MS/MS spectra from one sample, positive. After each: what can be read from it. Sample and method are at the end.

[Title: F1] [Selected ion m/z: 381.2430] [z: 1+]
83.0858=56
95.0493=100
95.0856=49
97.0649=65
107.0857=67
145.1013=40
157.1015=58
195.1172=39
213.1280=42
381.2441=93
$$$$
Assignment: The ion is C25H33O3+. Confidence 0.98. Elutes at 728 s.

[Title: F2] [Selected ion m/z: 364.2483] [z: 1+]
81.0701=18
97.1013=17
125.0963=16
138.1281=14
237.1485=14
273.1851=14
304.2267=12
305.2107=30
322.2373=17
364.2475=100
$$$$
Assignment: The ion is C21H34NO4+. Confidence 0.96. Elutes at 749 s.

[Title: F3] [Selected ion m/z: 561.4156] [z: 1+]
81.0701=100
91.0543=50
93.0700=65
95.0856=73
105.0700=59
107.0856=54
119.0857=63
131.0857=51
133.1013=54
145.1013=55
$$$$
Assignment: Likely formula C34H56O6 ([M+H]+, ion C34H57O6+). Confidence 0.77. Elutes at 753 s.

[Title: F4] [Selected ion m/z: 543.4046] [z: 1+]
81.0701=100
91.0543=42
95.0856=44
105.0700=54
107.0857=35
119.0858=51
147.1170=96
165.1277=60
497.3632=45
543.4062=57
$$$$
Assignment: Main product ions: 165.1277 C11H17O+, 147.1170 C11H15+, 105.0700 C8H9+, 81.0701 C6H9+. The ion is C34H55O5+. Confidence 0.98. Elutes at 753 s.

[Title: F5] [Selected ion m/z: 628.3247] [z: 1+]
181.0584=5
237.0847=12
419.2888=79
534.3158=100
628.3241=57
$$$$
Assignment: Unassigned. Elutes at 757 s.

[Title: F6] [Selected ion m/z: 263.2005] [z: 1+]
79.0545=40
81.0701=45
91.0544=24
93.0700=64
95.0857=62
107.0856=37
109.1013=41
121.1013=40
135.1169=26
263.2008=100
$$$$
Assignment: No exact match. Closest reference: b-Caryophyllene oxide, C=C1CCC2OC2(C)CCC2C1CC2(C)C ([M+H]+ 221.1900), shifted by +42.0106 (+C2H2O). That gives C17H26O2 ([M+H]+). Treat the relationship as a lead only. Elutes at 767 s.

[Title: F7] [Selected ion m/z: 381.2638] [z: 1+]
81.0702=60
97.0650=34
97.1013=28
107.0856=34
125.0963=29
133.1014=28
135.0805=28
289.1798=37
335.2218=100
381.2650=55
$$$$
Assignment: The ion is C22H37O5+. Confidence 0.98. Elutes at 770 s.

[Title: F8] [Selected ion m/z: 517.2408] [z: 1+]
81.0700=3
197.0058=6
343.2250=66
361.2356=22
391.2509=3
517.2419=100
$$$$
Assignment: Assigned ions: 361.2356 C20H34NaO4+, 343.2250 C20H32NaO3+, 197.0058 C6H6NaO6+, 81.0700 C6H9+. Likely formula C26H38O9 ([M+Na]+, ion C26H38NaO9+). Confidence 0.93. Elutes at 770 s.

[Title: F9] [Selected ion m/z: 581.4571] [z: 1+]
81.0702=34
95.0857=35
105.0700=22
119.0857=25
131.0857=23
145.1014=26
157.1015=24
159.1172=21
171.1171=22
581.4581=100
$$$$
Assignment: The ion is C38H61O4+. Confidence 0.93. Elutes at 774 s.

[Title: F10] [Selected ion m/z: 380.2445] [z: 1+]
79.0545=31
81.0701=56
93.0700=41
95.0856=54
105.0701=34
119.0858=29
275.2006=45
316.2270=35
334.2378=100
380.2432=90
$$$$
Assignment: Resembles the [M+H-2H2O]+ spectrum of FA 18:2;O3 (m/z 293.2111); the precursor differs by +C3H5NO2. Ion formula C21H34NO5+. The formula is firmer than the structure. Elutes at 778 s.

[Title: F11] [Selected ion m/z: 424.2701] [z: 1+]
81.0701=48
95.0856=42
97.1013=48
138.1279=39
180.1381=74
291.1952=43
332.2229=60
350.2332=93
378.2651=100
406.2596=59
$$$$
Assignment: Fragments: 378.2651 C22H36NO4+, 350.2332 C20H32NO4+, 332.2229 C20H30NO3+, 180.1381 C11H18NO+. The ion is C23H38NO6+. Confidence 0.99. Elutes at 779 s.

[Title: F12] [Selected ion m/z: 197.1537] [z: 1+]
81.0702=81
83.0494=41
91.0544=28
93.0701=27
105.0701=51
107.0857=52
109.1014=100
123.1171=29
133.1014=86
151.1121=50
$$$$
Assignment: Assigned ions: 133.1014 C10H13+, 109.1014 C8H13+, 81.0702 C6H9+. The ion is C12H21O2+. Confidence 1.00. Elutes at 780 s.

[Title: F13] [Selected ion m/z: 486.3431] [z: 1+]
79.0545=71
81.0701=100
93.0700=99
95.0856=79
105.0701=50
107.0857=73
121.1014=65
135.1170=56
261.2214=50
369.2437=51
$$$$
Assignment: Likely formula C26H44O7 ([M+NH4]+, ion C26H48NO7+). Confidence 0.93. Elutes at 783 s.
Possible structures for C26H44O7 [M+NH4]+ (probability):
CCC=CCC=CCC=CCCCCCCCC(=O)OCC1OC(OCC)C(O)C(O)C1O: 48%
none of these: 52%

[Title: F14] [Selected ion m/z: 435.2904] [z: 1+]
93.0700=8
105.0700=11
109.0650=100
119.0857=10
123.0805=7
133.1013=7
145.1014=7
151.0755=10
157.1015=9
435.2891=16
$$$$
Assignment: Fragment formulas: 151.0755 C9H11O2+, 109.0650 C7H9O+, 105.0700 C8H9+. The ion is C29H39O3+. Confidence 0.98. Elutes at 784 s.

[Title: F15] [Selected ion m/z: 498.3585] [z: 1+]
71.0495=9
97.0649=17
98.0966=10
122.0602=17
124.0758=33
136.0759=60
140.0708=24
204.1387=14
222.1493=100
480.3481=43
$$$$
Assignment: The ion is C31H48NO4+. Confidence 0.97. Elutes at 785 s.

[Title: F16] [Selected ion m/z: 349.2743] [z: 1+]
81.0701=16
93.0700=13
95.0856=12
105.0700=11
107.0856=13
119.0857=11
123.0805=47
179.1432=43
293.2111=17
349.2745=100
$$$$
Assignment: Main product ions: 293.2111 C18H29O3+, 179.1432 C12H19O+, 123.0805 C8H11O+, 81.0701 C6H9+. Level 3: related to FA 18:3 methyl ester, with +C3H4O (+56.0262 Da). Likely C22H36O3, observed as [M+H]+. The formula is firmer than the structure. Elutes at 787 s.

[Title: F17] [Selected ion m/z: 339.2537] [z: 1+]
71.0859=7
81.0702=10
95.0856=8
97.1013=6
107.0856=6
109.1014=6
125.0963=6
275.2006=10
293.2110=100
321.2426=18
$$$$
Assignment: Main product ions: 321.2426 C20H33O3+, 293.2110 C18H29O3+. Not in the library, but it fragments like FA 18:3;O2 offset by +28.0313 = +C2H4. Formula C20H34O4, [M+H]+. The link is tentative. Elutes at 787 s.

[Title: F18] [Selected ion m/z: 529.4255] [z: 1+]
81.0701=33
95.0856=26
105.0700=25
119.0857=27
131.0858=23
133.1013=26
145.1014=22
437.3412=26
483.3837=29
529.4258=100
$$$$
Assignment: Main product ions: 483.3837 C32H51O3+, 133.1013 C10H13+, 119.0857 C9H11+, 105.0700 C8H9+, 95.0856 C7H11+, 81.0701 C6H9+. The ion is C34H57O4+. Confidence 0.92. Elutes at 793 s.

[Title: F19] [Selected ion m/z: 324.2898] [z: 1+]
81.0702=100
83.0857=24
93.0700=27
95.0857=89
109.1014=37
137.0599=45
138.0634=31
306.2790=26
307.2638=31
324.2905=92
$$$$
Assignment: Likely formula C20H37NO2 ([M+H]+, ion C20H38NO2+). Confidence 0.75. Elutes at 800 s.

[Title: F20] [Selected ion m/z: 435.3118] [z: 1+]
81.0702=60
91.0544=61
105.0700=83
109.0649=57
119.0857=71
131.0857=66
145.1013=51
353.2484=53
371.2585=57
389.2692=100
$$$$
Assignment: The ion is C26H43O5+. Confidence 0.93. Elutes at 801 s.

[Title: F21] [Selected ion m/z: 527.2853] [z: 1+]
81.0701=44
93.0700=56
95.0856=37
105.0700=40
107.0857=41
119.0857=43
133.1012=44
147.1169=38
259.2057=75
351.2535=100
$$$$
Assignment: The ion is C27H43O10+. Confidence 0.99. Elutes at 808 s.

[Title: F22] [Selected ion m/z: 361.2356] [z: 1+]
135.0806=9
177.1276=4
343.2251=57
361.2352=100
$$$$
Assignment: Likely formula C20H34O4 ([M+Na]+, ion C20H34NaO4+). Confidence 0.96. Elutes at 809 s.

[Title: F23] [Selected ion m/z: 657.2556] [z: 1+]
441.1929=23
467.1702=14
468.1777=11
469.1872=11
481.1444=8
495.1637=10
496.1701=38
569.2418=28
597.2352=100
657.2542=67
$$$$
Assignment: The ion is C35H37N4O9+. Class: Tetrapyrroles and derivatives. Confidence 0.90. Elutes at 811 s.

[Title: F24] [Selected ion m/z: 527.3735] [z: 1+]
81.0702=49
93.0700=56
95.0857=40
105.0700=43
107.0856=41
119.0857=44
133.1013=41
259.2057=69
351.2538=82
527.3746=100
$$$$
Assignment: The ion is C33H51O5+. Confidence 0.99. Elutes at 812 s.

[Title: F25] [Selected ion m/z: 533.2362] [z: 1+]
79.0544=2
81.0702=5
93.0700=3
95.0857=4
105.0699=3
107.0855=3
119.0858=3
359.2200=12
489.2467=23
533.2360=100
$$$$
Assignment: Likely formula C26H38O10 ([M+Na]+, ion C26H38NaO10+). Confidence 0.96. Elutes at 812 s.

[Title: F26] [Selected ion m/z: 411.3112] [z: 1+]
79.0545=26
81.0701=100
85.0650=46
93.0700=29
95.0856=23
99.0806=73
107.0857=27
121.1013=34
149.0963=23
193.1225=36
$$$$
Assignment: The ion is C24H43O5+. Another ion of the same compound would help confirm this. Confidence 0.93. Elutes at 815 s.

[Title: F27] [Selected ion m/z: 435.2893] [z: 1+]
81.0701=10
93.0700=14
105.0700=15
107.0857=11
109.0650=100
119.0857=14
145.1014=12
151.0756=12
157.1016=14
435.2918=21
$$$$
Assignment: The ion is C29H39O3+. Confidence 0.98. Elutes at 816 s.

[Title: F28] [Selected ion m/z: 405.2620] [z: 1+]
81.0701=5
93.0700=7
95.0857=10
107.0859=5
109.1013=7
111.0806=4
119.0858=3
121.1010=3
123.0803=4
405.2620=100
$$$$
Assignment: Assigned ions: 123.0803 C8H11O+, 109.1013 C8H13+, 107.0859 C8H11+, 95.0857 C7H11+, 93.0700 C7H9+, 81.0701 C6H9+. The ion is C24H37O5+. Confidence 0.98. Elutes at 822 s.

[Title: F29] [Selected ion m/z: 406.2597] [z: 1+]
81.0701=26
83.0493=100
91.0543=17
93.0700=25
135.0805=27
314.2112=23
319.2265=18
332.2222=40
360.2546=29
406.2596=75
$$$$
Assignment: Best ion formula, uncertain: C23H36NO5+. Confidence 0.56. Elutes at 834 s.

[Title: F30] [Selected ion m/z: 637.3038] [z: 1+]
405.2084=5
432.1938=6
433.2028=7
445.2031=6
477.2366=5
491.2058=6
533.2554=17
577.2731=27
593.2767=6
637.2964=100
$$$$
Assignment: Unknown. Elutes at 836 s.

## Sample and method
Study organism: Solanum lycopersicum
Mass spectrometer: Q Exactive
Study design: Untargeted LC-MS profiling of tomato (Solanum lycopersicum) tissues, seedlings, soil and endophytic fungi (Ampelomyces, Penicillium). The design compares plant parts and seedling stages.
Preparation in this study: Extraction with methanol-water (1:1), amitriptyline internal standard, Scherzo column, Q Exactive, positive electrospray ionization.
Extract: methanol-water (1:1)
Method: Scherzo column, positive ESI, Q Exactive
Project: Tomato Endophyte Positive Mode
Keywords: Tomato, Endophyte
